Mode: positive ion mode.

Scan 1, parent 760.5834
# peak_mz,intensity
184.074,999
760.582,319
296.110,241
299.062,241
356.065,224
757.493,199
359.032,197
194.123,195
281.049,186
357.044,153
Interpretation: [M+H]+ of PC 34:1, C42H82NO8P (rule-based lipid annotation). Retention 10.7 min.

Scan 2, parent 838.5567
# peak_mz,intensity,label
184.073,999,
653.548,415,
654.551,244,
651.528,230,
654.595,204,
655.562,172,C43H75O4+
835.598,160,
652.535,145,
81.071,134,
757.581,134,
Interpretation: phosphatidylserine; PS 40:5; C46H80NO10P; [M+H]+. Sum composition; the individual chains are not resolved. Retention 8.9 min.

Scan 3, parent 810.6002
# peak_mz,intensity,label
184.073,999,
627.534,319,C41H71O4+
628.537,132,
207.999,131,
185.076,126,
629.551,107,C41H73O4+
342.306,99,
756.560,94,
808.576,89,
463.340,77,C28H47O5+
Interpretation: PC 38:4, C46H84NO8P, [M+H]+; phosphatidylcholine by its class-specific fragments. Sum composition; the individual chains are not resolved. Retention 9.8 min.

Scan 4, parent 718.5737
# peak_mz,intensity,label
184.074,999,
185.075,129,
103.999,99,C2H2NO4+
390.364,97,
386.227,95,
714.468,95,
104.107,94,C5H14NO+
125.003,92,
148.978,92,
81.068,91,
Interpretation: Lipid: PC O-32:1 (C40H80NO7P, [M+H]+). Only the total of carbons and double bonds is known. Retention 8.5 min.

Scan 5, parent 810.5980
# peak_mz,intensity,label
184.072,999,
627.538,126,
810.604,107,C46H85NO8P+ precursor
670.477,94,C37H69NO7P+
374.266,72,
183.944,68,
756.565,64,
83.118,59,
307.248,59,C16H35O5+
323.203,57,
Interpretation: [M+H]+ of PC 38:4, C46H84NO8P (rule-based lipid annotation). Sum composition; the individual chains are not resolved. Retention 8.3 min.

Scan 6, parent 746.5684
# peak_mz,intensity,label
184.074,999,
605.543,240,
575.501,214,C37H67O4+
195.000,117,
603.536,96,C39H71O4+
576.506,93,
577.518,83,C37H69O4+
459.283,76,
185.077,74,
606.565,74,
Interpretation: The ion is C41H81NO8P+. Class: Glycerophospholipids. Retention 9.4 min.

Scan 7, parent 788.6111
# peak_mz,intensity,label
184.074,999,
603.535,182,C39H71O4+
185.077,157,
605.546,118,
186.079,92,
606.560,73,
786.585,72,
125.081,62,
604.545,60,
619.343,59,
Interpretation: [M+H]+ of PC 36:1, C44H86NO8P (rule-based lipid annotation). Retention 9.9 min.

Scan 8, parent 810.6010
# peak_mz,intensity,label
184.073,999,
627.534,150,C41H71O4+
628.533,110,C40H70NO4+
810.605,99,C46H85NO8P+ precursor
185.074,74,
753.452,74,
629.546,64,
342.321,48,
186.079,46,
361.269,46,
Interpretation: phosphatidylcholine; PC 38:4; C46H84NO8P; [M+H]+. Only the total of carbons and double bonds is known. Retention 8.8 min.

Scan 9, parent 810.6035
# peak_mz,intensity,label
184.072,999,
185.076,201,
207.995,174,
629.537,124,
627.520,123,
808.569,104,
478.358,101,C29H51O3P+•
628.539,100,C37H75NO4P+
518.486,91,
271.197,89,
Interpretation: Lipid: PC 38:4 (C46H84NO8P, [M+H]+). Sum composition; the individual chains are not resolved. Retention 7.8 min.

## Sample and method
Organism or sample type: Mus musculus
MS platform: maXis
Sample: extract: ethanol-water (9:1); method: extraction ethanol-water (9:1); C18 positive ESI; genotype: specific pathogen free; health: healthy; sex: female
Study: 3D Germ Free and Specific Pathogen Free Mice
